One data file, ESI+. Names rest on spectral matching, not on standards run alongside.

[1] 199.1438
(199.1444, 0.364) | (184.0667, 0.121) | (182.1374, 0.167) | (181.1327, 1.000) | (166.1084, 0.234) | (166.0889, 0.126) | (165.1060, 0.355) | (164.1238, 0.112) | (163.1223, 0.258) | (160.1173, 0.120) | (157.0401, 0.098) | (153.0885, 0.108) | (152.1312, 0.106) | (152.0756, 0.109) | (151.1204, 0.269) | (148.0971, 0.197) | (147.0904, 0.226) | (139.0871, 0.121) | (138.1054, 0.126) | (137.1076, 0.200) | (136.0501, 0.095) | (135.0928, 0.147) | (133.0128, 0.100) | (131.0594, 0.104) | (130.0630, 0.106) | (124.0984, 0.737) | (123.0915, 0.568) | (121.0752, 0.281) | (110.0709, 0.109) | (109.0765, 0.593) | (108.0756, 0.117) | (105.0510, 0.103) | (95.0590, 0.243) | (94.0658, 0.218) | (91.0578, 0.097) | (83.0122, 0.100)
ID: Composition C10H19N2O2+; not identified further. Confidence 0.99. Retention time: 1.3 min.
Annotated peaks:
83.0122: C4H3O2+ loss of C6H16N2
94.0658: C6H8N+ loss of C4H11NO2
95.0590: C5H7N2+ loss of C5H12O2
109.0765: C6H9N2+ loss of C4H10O2
121.0752: C7H9N2+ loss of C3H10O2
123.0915: C7H11N2+ loss of C3H8O2
137.1076: C8H13N2+ loss of C2H6O2
139.0871: C7H11N2O+ loss of C3H8O
147.0904: C9H11N2+ loss of CH8O2
163.1223: C10H15N2+ loss of 2 H2O
166.1084: C9H14N2O+•
181.1327: C10H17N2O+ loss of H2O
199.1444: precursor

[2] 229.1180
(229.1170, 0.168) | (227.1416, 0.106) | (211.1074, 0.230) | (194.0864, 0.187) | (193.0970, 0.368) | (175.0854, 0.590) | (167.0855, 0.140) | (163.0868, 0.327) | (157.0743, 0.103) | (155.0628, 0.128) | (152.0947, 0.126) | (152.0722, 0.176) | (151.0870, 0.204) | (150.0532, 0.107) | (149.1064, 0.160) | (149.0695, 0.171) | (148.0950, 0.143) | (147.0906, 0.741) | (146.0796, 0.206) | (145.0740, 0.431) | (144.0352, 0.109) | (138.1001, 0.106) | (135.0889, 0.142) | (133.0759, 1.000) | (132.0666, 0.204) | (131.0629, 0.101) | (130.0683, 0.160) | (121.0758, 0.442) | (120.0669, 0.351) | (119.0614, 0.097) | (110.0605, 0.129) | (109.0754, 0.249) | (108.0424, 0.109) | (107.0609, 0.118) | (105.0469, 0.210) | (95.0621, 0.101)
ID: Likely formula C10H16N2O4 ([M+H]+, ion C10H17N2O4+). Confidence 0.95. Retention time: 1.2 min.
Annotated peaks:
107.0609: C6H7N2+ loss of C4H10O4
109.0754: C6H9N2+ loss of C4H8O4
110.0605: C6H8NO+ loss of C4H9NO3
120.0669: C7H8N2+•
121.0758: C7H9N2+ loss of C3H8O4
133.0759: C8H9N2+ loss of C2H8O4
147.0906: C9H11N2+ loss of CH6O4
149.0695: C8H9N2O+ loss of C2H8O3
149.1064: C9H13N2+ loss of CH4O4
151.0870: C8H11N2O+ loss of C2H6O3
152.0947: C8H12N2O+•
163.0868: C9H11N2O+ loss of CH6O3
175.0854: C10H11N2O+ loss of 3 H2O
193.0970: C10H13N2O2+ loss of 2 H2O
211.1074: C10H15N2O3+ loss of H2O
229.1170: precursor

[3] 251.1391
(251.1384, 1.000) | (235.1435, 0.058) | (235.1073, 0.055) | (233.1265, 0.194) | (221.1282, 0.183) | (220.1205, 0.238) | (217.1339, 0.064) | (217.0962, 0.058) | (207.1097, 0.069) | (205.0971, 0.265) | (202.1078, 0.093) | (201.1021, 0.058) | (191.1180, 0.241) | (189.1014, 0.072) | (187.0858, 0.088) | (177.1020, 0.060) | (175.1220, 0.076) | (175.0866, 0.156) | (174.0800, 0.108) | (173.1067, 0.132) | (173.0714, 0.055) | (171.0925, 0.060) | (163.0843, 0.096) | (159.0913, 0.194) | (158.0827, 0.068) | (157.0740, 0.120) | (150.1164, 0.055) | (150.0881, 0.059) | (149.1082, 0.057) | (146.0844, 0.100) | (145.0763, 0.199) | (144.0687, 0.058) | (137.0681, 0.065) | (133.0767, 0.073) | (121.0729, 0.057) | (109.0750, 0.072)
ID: Likely formula C13H18N2O3 ([M+H]+, ion C13H19N2O3+). Confidence 0.81. Retention time: 1.1 min.
Annotated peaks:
109.0750: C6H9N2+ loss of C7H10O3
133.0767: C8H9N2+ loss of C5H10O3
144.0687: C9H8N2+•
145.0763: C9H9N2+ loss of C4H10O3
146.0844: C9H10N2+•
149.1082: C9H13N2+ loss of C4H6O3
158.0827: C10H10N2+•
159.0913: C10H11N2+ loss of C3H8O3
171.0925: C11H11N2+ loss of C2H8O3
173.0714: C10H9N2O+ loss of C3H10O2
173.1067: C11H13N2+ loss of C2H6O3
175.0866: C10H11N2O+ loss of C3H8O2
175.1220: C11H15N2+ loss of C2H4O3
177.1020: C10H13N2O+ loss of C3H6O2
187.0858: C11H11N2O+ loss of C2H8O2
189.1014: C11H13N2O+ loss of C2H6O2
191.1180: C11H15N2O+ loss of C2H4O2
201.1021: C12H13N2O+ loss of CH6O2
205.0971: C11H13N2O2+ loss of C2H6O
217.0962: C12H13N2O2+ loss of CH6O
220.1205: C12H16N2O2+•
221.1282: C12H17N2O2+ loss of CH2O
233.1265: C13H17N2O2+ loss of H2O
235.1073: C12H15N2O3+ loss of CH4
251.1384: precursor

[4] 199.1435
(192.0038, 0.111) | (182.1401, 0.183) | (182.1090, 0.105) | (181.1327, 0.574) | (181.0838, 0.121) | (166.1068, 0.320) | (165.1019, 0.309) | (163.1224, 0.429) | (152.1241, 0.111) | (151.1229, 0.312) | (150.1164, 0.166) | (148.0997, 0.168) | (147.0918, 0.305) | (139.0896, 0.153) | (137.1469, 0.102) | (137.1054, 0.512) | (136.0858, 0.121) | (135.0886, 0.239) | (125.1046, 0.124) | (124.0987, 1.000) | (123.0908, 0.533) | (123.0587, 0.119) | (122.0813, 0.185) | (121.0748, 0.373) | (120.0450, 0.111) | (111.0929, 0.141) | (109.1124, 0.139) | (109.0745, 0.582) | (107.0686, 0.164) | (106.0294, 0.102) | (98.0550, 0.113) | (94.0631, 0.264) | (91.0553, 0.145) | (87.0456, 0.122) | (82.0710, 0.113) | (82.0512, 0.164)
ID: Composition C10H19N2O2+; not identified further. Confidence 0.99. Retention time: 1.4 min.
Annotated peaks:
106.0294: C6H4NO+ loss of C4H15NO
109.0745: C6H9N2+ loss of C4H10O2
121.0748: C7H9N2+ loss of C3H10O2
123.0908: C7H11N2+ loss of C3H8O2
147.0918: C9H11N2+ loss of CH8O2
148.0997: C9H12N2+•
151.1229: C9H15N2+ loss of CH4O2
163.1224: C10H15N2+ loss of 2 H2O
165.1019: C9H13N2O+ loss of CH6O
181.1327: C10H17N2O+ loss of H2O

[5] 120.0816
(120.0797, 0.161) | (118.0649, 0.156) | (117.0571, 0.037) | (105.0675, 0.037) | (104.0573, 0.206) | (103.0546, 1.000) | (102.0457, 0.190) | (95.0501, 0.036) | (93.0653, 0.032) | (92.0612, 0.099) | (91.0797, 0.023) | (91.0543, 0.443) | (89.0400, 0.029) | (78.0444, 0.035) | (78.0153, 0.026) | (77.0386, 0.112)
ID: Composition C8H10N+; not identified further. Confidence 1.00. Retention time: 1.2 min.
Annotated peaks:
77.0386: C6H5+ loss of C2H5N
91.0543: C7H7+ loss of CH3N
102.0457: C8H6+•
103.0546: C8H7+ loss of NH3
120.0797: precursor

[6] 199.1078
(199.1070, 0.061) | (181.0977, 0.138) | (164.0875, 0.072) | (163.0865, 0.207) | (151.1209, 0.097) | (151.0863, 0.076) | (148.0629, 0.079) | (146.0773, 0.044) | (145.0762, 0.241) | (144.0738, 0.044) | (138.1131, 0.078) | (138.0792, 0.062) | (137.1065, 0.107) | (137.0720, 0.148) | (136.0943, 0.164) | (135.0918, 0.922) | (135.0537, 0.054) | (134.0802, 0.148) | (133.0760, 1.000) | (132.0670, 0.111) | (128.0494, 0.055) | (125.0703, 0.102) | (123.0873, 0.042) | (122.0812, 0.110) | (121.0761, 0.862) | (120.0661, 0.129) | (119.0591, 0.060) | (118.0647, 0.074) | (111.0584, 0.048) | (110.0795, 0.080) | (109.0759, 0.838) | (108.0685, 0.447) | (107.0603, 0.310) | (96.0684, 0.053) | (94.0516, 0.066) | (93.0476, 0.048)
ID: Composition C9H15N2O3+; not identified further. Confidence 1.00. Retention time: 1.6 min.
Annotated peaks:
107.0603: C6H7N2+ loss of C3H8O3
108.0685: C6H8N2+•
109.0759: C6H9N2+ loss of C3H6O3
118.0647: C8H8N+ loss of CH7NO3
119.0591: C7H7N2+ loss of C2H8O3
120.0661: C4H10NO3+ loss of C5H5N
121.0761: C7H9N2+ loss of C2H6O3
125.0703: C6H9N2O+ loss of C3H6O2
128.0494: C9H6N+ loss of H9NO3
132.0670: C8H8N2+•
133.0760: C8H9N2+ loss of CH6O3
135.0537: C7H7N2O+ loss of C2H8O2
135.0918: C8H11N2+ loss of CH2O2 + H2O
137.1065: C8H13N2+ loss of CH2O3
145.0762: C9H9N2+ loss of 3 H2O
151.0863: C8H11N2O+ loss of CH4O2
163.0865: C9H11N2O+ loss of 2 H2O
181.0977: C9H13N2O2+ loss of H2O
199.1070: precursor

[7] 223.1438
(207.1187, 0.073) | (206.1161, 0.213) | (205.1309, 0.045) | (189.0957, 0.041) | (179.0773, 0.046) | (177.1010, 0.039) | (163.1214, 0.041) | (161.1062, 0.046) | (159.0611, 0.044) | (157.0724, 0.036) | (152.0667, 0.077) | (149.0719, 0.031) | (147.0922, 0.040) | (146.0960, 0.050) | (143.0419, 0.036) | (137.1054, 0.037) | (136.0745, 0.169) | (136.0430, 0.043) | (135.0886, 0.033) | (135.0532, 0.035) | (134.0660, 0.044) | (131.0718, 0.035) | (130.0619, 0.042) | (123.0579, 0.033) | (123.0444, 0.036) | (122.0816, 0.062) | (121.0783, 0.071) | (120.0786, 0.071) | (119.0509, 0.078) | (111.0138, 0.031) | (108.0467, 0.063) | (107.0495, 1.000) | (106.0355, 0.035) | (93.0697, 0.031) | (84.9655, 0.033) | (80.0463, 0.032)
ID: Composition C12H19N2O2+; not identified further. Confidence 0.98. Retention time: 1.2 min.
Annotated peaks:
107.0495: C7H7O+ loss of C5H12N2O
136.0745: C8H10NO+ loss of C4H9NO
146.0960: C10H12N+ loss of C2H7NO2
161.1062: C10H13N2+ loss of C2H6O2
163.1214: C10H15N2+ loss of C2H4O2
206.1161: C12H16NO2+ loss of NH3

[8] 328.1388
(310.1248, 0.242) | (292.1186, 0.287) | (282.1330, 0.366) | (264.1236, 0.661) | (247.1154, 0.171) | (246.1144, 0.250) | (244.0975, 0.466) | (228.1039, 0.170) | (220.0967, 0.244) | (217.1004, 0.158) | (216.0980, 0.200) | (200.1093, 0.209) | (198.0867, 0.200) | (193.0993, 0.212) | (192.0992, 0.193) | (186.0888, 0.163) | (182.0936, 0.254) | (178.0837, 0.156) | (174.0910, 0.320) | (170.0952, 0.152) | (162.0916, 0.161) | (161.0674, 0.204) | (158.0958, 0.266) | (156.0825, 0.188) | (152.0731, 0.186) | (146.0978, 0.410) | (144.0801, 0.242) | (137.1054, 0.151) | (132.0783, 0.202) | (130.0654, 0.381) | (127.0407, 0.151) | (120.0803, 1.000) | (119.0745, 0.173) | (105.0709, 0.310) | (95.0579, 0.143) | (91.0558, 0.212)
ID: Level 3: C15H21NO7 | [M+H]+ | O=CC(NC(Cc1ccccc1)C(=O)O)C(O)C(O)C(O)CO or isomer. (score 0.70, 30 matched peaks). Retention time: 1.4 min.
Annotated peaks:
120.0803: C8H10N+
127.0407: C9H5N+•
130.0654: C9H8N+ loss of C6H14O7
144.0801: C10H10N+ loss of C5H12O7
158.0958: C11H12N+ loss of C4H10O7
162.0916: C10H12NO+ loss of C5H10O6
174.0910: C11H12NO+ loss of C4H10O6
182.0936: C10H14O3+•
198.0867: C10H14O4+•
220.0967: C12H14NO3+ loss of C3H8O4
244.0975: C14H14NO3+ loss of CH8O4
264.1236: C14H18NO4+ loss of CH2O2 + H2O
282.1330: C14H20NO5+ loss of CH2O2
292.1186: C15H18NO5+ loss of 2 H2O

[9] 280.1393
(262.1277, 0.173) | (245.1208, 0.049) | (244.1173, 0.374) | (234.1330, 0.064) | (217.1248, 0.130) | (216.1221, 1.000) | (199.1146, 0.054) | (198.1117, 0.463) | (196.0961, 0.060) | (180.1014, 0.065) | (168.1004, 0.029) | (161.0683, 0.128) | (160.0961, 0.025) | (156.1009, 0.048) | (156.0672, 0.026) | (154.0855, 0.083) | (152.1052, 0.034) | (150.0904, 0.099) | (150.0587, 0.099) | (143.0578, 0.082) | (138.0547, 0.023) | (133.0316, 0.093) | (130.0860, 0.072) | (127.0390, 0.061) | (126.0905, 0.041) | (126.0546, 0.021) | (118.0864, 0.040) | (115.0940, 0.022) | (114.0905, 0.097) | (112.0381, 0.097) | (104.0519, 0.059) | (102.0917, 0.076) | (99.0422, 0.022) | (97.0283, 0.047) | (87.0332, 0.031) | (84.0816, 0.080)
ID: Likely formula C11H21NO7 ([M+H]+, ion C11H22NO7+). Confidence 0.99. Retention time: 0.4 min.
Annotated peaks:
84.0816: C5H10N+ loss of C6H12O7
97.0283: C5H5O2+ loss of C6H17NO5
102.0917: C5H12NO+ loss of C6H10O6
112.0381: C5H6NO2+ loss of C6H16O5
114.0905: C6H12NO+ loss of C5H10O6
126.0905: C7H12NO+ loss of C4H10O6
127.0390: C6H7O3+ loss of C5H15NO4
130.0860: C6H12NO2+ loss of C5H10O5
150.0904: C9H12NO+ loss of C2H10O6
154.0855: C8H12NO2+ loss of C3H10O5
156.1009: C8H14NO2+ loss of C3H8O5
180.1014: C10H14NO2+ loss of CH8O5
196.0961: C10H14NO3+ loss of CH8O4
198.1117: C10H16NO3+ loss of CH6O4
216.1221: C10H18NO4+ loss of CH2O2 + H2O
234.1330: C10H20NO5+ loss of CH2O2
244.1173: C11H18NO5+ loss of 2 H2O
262.1277: C11H20NO6+ loss of H2O
Chance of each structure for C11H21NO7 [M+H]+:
CC(C)C(NCC(=O)C(O)C(O)C(O)CO)C(=O)O (0.22)
N-(1-Deoxy-1-fructosyl)valine, CC(C)C(NCC1(O)OC(CO)C(O)C1O)C(=O)O (0.20)
N-(1-deoxy-fructopyranos-1-yl)-valine betaine, CC(C)C(NCC1(O)OCC(O)C(O)C1O)C(=O)O (0.19)
CC(C)C(NC(C=O)C(O)C(O)C(O)CO)C(=O)O (0.08)
other (0.31)

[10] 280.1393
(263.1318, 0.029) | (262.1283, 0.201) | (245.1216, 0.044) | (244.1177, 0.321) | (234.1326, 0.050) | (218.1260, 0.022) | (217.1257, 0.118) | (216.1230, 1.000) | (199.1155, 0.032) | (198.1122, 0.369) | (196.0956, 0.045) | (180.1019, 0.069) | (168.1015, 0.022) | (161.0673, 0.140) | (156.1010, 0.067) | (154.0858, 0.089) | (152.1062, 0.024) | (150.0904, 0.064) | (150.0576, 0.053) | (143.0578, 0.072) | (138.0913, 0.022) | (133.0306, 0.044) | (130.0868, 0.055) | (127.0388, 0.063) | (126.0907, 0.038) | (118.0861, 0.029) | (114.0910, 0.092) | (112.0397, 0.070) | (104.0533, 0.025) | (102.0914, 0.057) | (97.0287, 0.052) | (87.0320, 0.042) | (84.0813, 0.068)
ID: Likely formula C11H21NO7 ([M+H]+, ion C11H22NO7+). Confidence 0.99. Retention time: 0.4 min.
Annotated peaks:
84.0813: C5H10N+ loss of C6H12O7
97.0287: C5H5O2+ loss of C6H17NO5
102.0914: C5H12NO+ loss of C6H10O6
112.0397: C5H6NO2+ loss of C6H16O5
114.0910: C6H12NO+ loss of C5H10O6
127.0388: C6H7O3+ loss of C5H15NO4
130.0868: C6H12NO2+ loss of C5H10O5
150.0904: C9H12NO+ loss of C2H10O6
154.0858: C8H12NO2+ loss of C3H10O5
156.1010: C8H14NO2+ loss of C3H8O5
180.1019: C10H14NO2+ loss of CH8O5
196.0956: C10H14NO3+ loss of CH8O4
198.1122: C10H16NO3+ loss of CH6O4
216.1230: C10H18NO4+ loss of CH2O2 + H2O
234.1326: C10H20NO5+ loss of CH2O2
244.1177: C11H18NO5+ loss of 2 H2O
262.1283: C11H20NO6+ loss of H2O
Chance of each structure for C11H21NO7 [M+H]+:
CC(C)C(NCC(=O)C(O)C(O)C(O)CO)C(=O)O (0.22)
N-(1-Deoxy-1-fructosyl)valine, CC(C)C(NCC1(O)OC(CO)C(O)C1O)C(=O)O (0.20)
N-(1-deoxy-fructopyranos-1-yl)-valine betaine, CC(C)C(NCC1(O)OCC(O)C(O)C1O)C(=O)O (0.19)
CC(C)C(NC(C=O)C(O)C(O)C(O)CO)C(=O)O (0.08)
other (0.31)

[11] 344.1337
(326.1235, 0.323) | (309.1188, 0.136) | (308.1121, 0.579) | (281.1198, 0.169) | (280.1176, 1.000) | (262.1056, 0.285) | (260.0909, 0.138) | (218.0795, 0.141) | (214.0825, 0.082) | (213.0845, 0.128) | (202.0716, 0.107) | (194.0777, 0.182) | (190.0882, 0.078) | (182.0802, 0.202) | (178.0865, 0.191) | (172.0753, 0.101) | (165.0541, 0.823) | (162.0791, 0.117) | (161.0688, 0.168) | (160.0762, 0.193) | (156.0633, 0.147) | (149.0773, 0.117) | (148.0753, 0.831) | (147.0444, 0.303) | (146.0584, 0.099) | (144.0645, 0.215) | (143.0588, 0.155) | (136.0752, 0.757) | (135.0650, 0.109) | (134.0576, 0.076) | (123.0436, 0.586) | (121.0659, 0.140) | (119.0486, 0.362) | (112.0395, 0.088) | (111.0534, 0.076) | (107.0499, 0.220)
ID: Composition C15H22NO8+; not identified further. Likely class: Carboxylic acids and derivatives. Confidence 1.00. Retention time: 0.5 min.
Annotated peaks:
107.0499: C7H7O+
112.0395: C5H6NO2+
119.0486: C8H7O+
123.0436: C7H7O2+
135.0650: C5H11O4+
136.0752: C8H10NO+
144.0645: C6H10NO3+
147.0444: C9H7O2+ loss of C6H15NO6
148.0753: C9H10NO+ loss of C6H12O7
160.0762: C10H10NO+ loss of C5H12O7
165.0541: C9H9O3+ loss of C6H13NO5
172.0753: C11H10NO+ loss of C4H12O7
178.0865: C10H12NO2+ loss of C5H10O6
182.0802: C9H12NO3+ loss of C6H10O5
202.0716: C8H12NO5+ loss of C7H10O3
218.0795: C12H12NO3+ loss of C3H10O5
260.0909: C14H14NO4+ loss of CH8O4
262.1056: C14H16NO4+ loss of CH6O4
280.1176: C14H18NO5+ loss of CH2O2 + H2O
308.1121: C15H18NO6+ loss of 2 H2O
309.1188: C15H19NO6+•
326.1235: C15H20NO7+ loss of H2O

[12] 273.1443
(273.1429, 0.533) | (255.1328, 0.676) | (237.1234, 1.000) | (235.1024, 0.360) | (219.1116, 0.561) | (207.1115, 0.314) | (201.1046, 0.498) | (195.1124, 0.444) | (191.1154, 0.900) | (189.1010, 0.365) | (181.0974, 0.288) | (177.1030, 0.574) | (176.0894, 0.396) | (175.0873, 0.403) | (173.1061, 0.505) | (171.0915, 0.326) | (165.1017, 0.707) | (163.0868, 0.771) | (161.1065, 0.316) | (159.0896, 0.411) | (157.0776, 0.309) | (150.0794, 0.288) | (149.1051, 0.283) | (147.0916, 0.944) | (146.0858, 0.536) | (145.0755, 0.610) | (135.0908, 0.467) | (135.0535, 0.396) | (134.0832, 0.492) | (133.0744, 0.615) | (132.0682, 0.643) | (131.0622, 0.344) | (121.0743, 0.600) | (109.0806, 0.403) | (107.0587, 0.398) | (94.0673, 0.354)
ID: Likely formula C12H20N2O5 ([M+H]+, ion C12H21N2O5+). Confidence 0.97. Retention time: 1.6 min.
Annotated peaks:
132.0682: C8H8N2+•
134.0832: C8H10N2+•
135.0908: C8H11N2+ loss of C4H10O5
145.0755: C9H9N2+ loss of C3H12O5
147.0916: C9H11N2+ loss of C3H10O5
150.0794: C8H10N2O+•
161.1065: C10H13N2+ loss of C2H8O5
163.0868: C9H11N2O+ loss of C3H10O4
165.1017: C9H13N2O+ loss of C3H8O4
171.0915: C11H11N2+ loss of CH10O5
173.1061: C11H13N2+ loss of CH8O5
175.0873: C10H11N2O+ loss of C2H10O4
177.1030: C10H13N2O+ loss of C2H8O4
181.0974: C9H13N2O2+ loss of C3H8O3
189.1010: C11H13N2O+ loss of CH8O4
195.1124: C10H15N2O2+ loss of C2H6O3
207.1115: C11H15N2O2+ loss of CH6O3
219.1116: C12H15N2O2+ loss of 3 H2O
237.1234: C12H17N2O3+ loss of 2 H2O
255.1328: C12H19N2O4+ loss of H2O
273.1429: precursor
Chance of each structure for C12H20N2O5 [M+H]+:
4-[5-(3,4-dihydroxybutyl)pyrazin-2-yl]butane-1,2,3-triol, OCC(O)CCc1cnc(CC(O)C(O)CO)cn1 (0.18)
other (0.82)

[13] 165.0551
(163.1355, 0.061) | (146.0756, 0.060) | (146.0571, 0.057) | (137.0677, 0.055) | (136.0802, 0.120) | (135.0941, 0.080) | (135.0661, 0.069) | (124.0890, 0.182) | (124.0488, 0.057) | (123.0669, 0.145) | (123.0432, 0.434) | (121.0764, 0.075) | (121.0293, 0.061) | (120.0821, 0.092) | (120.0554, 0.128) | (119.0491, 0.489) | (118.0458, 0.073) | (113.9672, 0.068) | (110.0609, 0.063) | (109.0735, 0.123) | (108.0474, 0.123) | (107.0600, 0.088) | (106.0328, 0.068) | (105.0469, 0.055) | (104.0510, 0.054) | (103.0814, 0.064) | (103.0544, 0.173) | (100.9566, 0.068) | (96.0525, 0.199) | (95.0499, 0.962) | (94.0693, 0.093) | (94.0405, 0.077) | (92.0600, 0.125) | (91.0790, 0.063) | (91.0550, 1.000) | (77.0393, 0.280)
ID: Composition C9H9O3+; not identified further. Confidence 1.00. Retention time: 0.6 min.
Annotated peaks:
77.0393: C6H5+ loss of C3H4O3
91.0550: C7H7+ loss of C2H2O3
95.0499: C6H7O+ loss of C3H2O2
103.0544: C8H7+ loss of CH2O3
119.0491: C8H7O+ loss of CH2O2
121.0293: C7H5O2+ loss of C2H4O
123.0432: C7H7O2+ loss of C2H2O

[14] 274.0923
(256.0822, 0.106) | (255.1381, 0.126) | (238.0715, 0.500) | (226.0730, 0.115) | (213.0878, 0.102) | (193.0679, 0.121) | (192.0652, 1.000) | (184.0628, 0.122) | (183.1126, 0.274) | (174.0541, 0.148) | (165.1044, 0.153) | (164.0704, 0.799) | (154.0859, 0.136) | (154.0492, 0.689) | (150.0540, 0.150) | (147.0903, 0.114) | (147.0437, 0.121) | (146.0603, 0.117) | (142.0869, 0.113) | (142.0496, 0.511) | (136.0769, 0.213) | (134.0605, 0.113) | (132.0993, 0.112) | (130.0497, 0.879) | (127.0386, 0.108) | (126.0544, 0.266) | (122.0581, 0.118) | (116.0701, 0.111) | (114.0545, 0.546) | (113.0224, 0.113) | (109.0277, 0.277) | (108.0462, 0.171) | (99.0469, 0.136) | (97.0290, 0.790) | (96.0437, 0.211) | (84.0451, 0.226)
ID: Composition C11H16NO7+; not identified further. Likely class: Carboxylic acids and derivatives. Confidence 0.99. Retention time: 0.5 min.
Annotated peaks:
84.0451: C4H6NO+ loss of C7H10O6
96.0437: C5H6NO+ loss of C6H10O6
97.0290: C5H5O2+ loss of C6H11NO5
109.0277: C6H5O2+ loss of C5H11NO5
113.0224: C5H5O3+ loss of C6H11NO4
114.0545: C5H8NO2+ loss of C6H8O5
116.0701: C5H10NO2+ loss of C6H6O5
126.0544: C6H8NO2+ loss of C5H8O5
127.0386: C6H7O3+ loss of C5H9NO4
130.0497: C5H8NO3+ loss of C6H8O4
134.0605: C8H8NO+ loss of C3H8O6
142.0496: C6H8NO3+ loss of C5H8O4
142.0869: C7H12NO2+ loss of C4H4O5
146.0603: C9H8NO+ loss of C2H8O6
147.0437: C9H7O2+ loss of C2H9NO5
150.0540: C8H8NO2+ loss of C3H8O5
154.0492: C7H8NO3+ loss of C4H8O4
154.0859: C8H12NO2+ loss of C3H4O5
164.0704: C9H10NO2+ loss of C2H6O5
174.0541: C10H8NO2+ loss of CH8O5
192.0652: C10H10NO3+ loss of CH6O4
238.0715: C11H12NO5+ loss of 2 H2O
256.0822: C11H14NO6+ loss of H2O

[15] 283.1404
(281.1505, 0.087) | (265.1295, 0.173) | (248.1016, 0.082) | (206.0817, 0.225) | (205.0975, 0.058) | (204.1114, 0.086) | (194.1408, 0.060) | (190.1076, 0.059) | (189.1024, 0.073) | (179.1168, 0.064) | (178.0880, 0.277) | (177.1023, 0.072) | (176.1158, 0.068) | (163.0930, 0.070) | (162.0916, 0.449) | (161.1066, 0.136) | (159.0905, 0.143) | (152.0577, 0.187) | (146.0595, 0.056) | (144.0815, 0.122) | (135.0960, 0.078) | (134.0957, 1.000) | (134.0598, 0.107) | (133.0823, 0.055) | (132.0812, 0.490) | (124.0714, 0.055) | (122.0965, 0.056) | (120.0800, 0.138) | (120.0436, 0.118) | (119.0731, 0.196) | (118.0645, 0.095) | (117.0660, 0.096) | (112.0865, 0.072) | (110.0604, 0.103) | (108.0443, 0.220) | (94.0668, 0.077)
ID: Likely formula C12H18N4O4 ([M+H]+, ion C12H19N4O4+). Confidence 0.91. Retention time: 1.4 min.
Annotated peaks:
108.0443: C6H6NO+ loss of C6H13N3O3
110.0604: C6H8NO+ loss of C6H11N3O3
112.0865: C5H10N3+ loss of C7H9NO4
117.0660: C4H9N2O2+ loss of C8H10N2O2
118.0645: C8H8N+ loss of C4H11N3O4
119.0731: C8H9N+•
120.0436: C7H6NO+ loss of C5H13N3O3
120.0800: C8H10N+ loss of C4H9N3O4
122.0965: C8H12N+ loss of C4H7N3O4
132.0812: C9H10N+ loss of C3H9N3O4
134.0598: C8H8NO+ loss of C4H11N3O3
134.0957: C9H12N+ loss of C3H7N3O4
144.0815: C10H10N+ loss of C2H9N3O4
146.0595: C9H8NO+ loss of C3H11N3O3
152.0577: C7H8N2O2+•
159.0905: C10H11N2+ loss of C2H8N2O4
161.1066: C10H13N2+ loss of C2H6N2O4
162.0916: C10H12NO+ loss of C2H7N3O3
177.1023: C10H13N2O+ loss of C2H6N2O3
179.1168: C10H15N2O+ loss of C2H4N2O3
189.1024: C11H13N2O+ loss of CH6N2O3
190.1076: C8H16NO4+ loss of C4H3N3
204.1114: C11H14N3O+ loss of CH5NO3
205.0975: C11H13N2O2+ loss of CH6N2O2
206.0817: C11H12NO3+ loss of CH7N3O
248.1016: C12H14N3O3+ loss of H2O + NH3
265.1295: C12H17N4O3+ loss of H2O

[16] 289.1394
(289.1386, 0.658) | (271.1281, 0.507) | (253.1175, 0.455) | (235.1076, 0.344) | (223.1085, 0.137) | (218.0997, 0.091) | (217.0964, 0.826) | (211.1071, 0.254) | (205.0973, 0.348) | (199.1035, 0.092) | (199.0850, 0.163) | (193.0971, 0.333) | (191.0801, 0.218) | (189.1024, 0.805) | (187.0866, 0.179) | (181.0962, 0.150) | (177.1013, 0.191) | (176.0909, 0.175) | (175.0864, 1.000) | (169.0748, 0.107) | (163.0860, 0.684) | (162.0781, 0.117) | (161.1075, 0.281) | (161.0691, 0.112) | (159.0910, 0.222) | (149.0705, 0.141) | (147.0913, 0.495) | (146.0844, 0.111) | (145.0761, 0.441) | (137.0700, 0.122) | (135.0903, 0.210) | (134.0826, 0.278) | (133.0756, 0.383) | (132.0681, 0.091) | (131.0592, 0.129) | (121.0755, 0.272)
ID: Likely formula C12H20N2O6 ([M+H]+, ion C12H21N2O6+). Confidence 1.00. Retention time: 0.6 min.
Annotated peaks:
121.0755: C7H9N2+ loss of C5H12O6
131.0592: C8H7N2+ loss of C4H14O6
133.0756: C8H9N2+ loss of C4H12O6
134.0826: C8H10N2+•
135.0903: C8H11N2+ loss of C4H10O6
137.0700: C7H9N2O+ loss of C5H12O5
145.0761: C9H9N2+ loss of C3H12O6
146.0844: C9H10N2+•
147.0913: C9H11N2+ loss of C3H10O6
149.0705: C8H9N2O+ loss of C4H12O5
159.0910: C10H11N2+ loss of C2H10O6
161.1075: C10H13N2+ loss of C2H8O6
162.0781: C9H10N2O+•
163.0860: C9H11N2O+ loss of C3H10O5
169.0748: C11H9N2+ loss of CH12O6
175.0864: C10H11N2O+ loss of C2H10O5
177.1013: C10H13N2O+ loss of C2H8O5
181.0962: C9H13N2O2+ loss of C3H8O4
187.0866: C11H11N2O+ loss of CH10O5
189.1024: C11H13N2O+ loss of CH8O5
191.0801: C10H11N2O2+ loss of C2H10O4
193.0971: C10H13N2O2+ loss of C2H8O4
199.0850: C12H11N2O+ loss of H10O5
205.0973: C11H13N2O2+ loss of CH8O4
211.1071: C10H15N2O3+ loss of C2H6O3
217.0964: C12H13N2O2+ loss of H8O4
223.1085: C11H15N2O3+ loss of CH6O3
235.1076: C12H15N2O3+ loss of 3 H2O
253.1175: C12H17N2O4+ loss of 2 H2O
271.1281: C12H19N2O5+ loss of H2O
289.1386: precursor
Chance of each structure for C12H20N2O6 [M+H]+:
4-[6-(2,3,4-trihydroxybutyl)pyrazin-2-yl]butane-1,2,3-triol, OCC(O)C(O)Cc1cncc(CC(O)C(O)CO)n1 (0.09)
4-[5-(2,3,4-trihydroxybutyl)pyrazin-2-yl]butane-1,2,3-triol, OCC(O)C(O)Cc1cnc(CC(O)C(O)CO)cn1 (in silico) (0.06)
other (0.85)

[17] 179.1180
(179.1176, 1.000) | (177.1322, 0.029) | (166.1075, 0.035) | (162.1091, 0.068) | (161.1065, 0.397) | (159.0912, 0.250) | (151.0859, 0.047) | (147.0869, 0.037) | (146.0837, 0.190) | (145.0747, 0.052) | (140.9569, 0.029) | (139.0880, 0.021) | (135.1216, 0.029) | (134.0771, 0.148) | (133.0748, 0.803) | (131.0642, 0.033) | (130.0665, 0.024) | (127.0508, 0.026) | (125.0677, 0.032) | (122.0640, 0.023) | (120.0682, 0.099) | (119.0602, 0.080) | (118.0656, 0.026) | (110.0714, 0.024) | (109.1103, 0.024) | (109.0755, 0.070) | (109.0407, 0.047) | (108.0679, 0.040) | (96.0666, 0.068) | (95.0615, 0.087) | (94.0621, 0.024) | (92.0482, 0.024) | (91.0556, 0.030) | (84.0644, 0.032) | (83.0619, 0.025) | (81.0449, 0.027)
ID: Composition C10H15N2O+; not identified further. Confidence 0.99. Retention time: 1.2 min.
Annotated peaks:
109.0755: C6H9N2+ loss of C4H6O
119.0602: C7H7N2+ loss of C3H8O
120.0682: C7H8N2+•
133.0748: C8H9N2+ loss of C2H6O
145.0747: C9H9N2+ loss of CH6O
146.0837: C9H10N2+•
151.0859: C8H11N2O+ loss of C2H4
161.1065: C10H13N2+ loss of H2O
179.1176: precursor

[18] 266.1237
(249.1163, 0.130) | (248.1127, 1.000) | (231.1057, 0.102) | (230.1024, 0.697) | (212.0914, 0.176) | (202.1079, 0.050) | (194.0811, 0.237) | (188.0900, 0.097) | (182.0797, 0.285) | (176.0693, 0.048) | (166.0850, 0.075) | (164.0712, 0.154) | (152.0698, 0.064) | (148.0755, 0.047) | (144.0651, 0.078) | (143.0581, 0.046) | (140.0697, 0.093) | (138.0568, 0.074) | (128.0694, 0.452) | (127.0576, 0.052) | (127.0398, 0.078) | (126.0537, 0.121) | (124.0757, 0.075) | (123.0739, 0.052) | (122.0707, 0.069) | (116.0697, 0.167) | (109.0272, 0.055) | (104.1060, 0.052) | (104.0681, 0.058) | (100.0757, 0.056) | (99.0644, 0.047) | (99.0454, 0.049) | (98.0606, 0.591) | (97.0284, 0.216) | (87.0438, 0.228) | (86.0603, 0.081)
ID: Composition C10H20NO7+; not identified further. Confidence 1.00. Retention time: 0.3 min.
Annotated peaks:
86.0603: C4H8NO+ loss of C6H12O6
87.0438: C4H7O2+ loss of C6H13NO5
97.0284: C5H5O2+ loss of C5H15NO5
98.0606: C5H8NO+ loss of C5H12O6
100.0757: C5H10NO+ loss of C5H10O6
104.1060: C5H14NO+ loss of C5H6O6
109.0272: C6H5O2+ loss of C4H15NO5
116.0697: C5H10NO2+ loss of C5H10O5
124.0757: C7H10NO+ loss of C3H10O6
126.0537: C6H8NO2+ loss of C4H12O5
127.0398: C6H7O3+ loss of C4H13NO4
128.0694: C6H10NO2+ loss of C4H10O5
140.0697: C7H10NO2+ loss of C3H10O5
144.0651: C6H10NO3+ loss of C4H10O4
148.0755: C9H10NO+ loss of CH10O6
152.0698: C8H10NO2+ loss of C2H10O5
164.0712: C9H10NO2+ loss of CH10O5
166.0850: C9H12NO2+ loss of CH8O5
176.0693: C10H10NO2+ loss of H10O5
182.0797: C9H12NO3+ loss of CH8O4
188.0900: C8H14NO4+ loss of C2H6O3
194.0811: C10H12NO3+ loss of H8O4
202.1079: C9H16NO4+ loss of CH2O2 + H2O
212.0914: C10H14NO4+ loss of 3 H2O
230.1024: C10H16NO5+ loss of 2 H2O
248.1127: C10H18NO6+ loss of H2O

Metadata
Organism or sample type: Solanum tuberosum
MS platform: maXis Impact
Study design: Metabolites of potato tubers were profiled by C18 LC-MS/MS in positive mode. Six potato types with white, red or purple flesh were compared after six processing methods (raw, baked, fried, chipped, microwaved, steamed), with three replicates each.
Treatment: Fries
Strain: Russet Burbank
Method: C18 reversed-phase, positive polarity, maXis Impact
Material: potato tuber
Flesh color: White
Data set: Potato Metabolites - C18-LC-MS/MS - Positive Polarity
